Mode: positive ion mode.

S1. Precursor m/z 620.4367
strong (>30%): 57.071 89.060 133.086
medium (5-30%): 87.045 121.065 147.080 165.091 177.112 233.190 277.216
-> Likely formula C32H58O10 ([M+NH4]+, ion C32H62NO10+). Estimated probability 0.98. Eluted at 32.5 min.
Fragment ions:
  m/z 57.071 C4H9+
  m/z 87.045 C4H7O2+
  m/z 89.060 C4H9O2+
  m/z 121.065 C8H9O+
  m/z 133.086 C6H13O3+
  m/z 147.080 C10H11O+
  m/z 165.091 C10H13O2+
  m/z 177.112 C8H17O4+
  m/z 233.190 C16H25O+
  m/z 277.216 C18H29O2+
Candidates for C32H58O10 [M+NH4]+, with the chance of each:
  48% Igepal CA, CC(C)(C)CC(C)(C)c1ccc(OCCOCCOCCOCCOCCOCCOCCOCCOCCO)cc1
  10% CCCCCCCCc1ccc(OCCOCCOCCOCCOCCOCCOCCOCCOCCO)cc1
  42% none of these

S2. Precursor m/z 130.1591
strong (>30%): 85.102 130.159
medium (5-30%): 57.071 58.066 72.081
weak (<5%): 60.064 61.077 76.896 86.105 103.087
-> Ion formula C8H20N+; adduct and structure open. Estimated probability 0.97. Eluted at 32.5 min.
Fragment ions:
  m/z 57.071 C4H9+ loss of C4H11N
  m/z 58.066 C3H8N+ loss of C5H12
  m/z 72.081 C4H10N+ loss of C4H10
  m/z 85.102 C6H13+ loss of C2H7N
  m/z 130.159 C8H20N+ (precursor)

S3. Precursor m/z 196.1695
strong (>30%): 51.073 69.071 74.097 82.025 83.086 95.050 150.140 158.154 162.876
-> Ion formula C12H22NO+; adduct and structure open. Estimated probability 0.92. Eluted at 32.5 min.
Fragment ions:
  m/z 69.071 C5H9+
  m/z 74.097 C4H12N+
  m/z 83.086 C6H11+
  m/z 95.050 C6H7O+
  m/z 158.154 C9H20NO+ loss of C3H2
Candidates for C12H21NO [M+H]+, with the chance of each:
  5% N-prop-2-ynylnonanamide, C#CCNC(=O)CCCCCCCC
  5% C#CCCCC(=O)NCCCCCC (in silico)
  90% none of these

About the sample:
Organism listed for the study: Water
Material: drinking water passive sampler extract
Method: in-house method, reversed-phase LC-HRMS
Tags: Network
Accession: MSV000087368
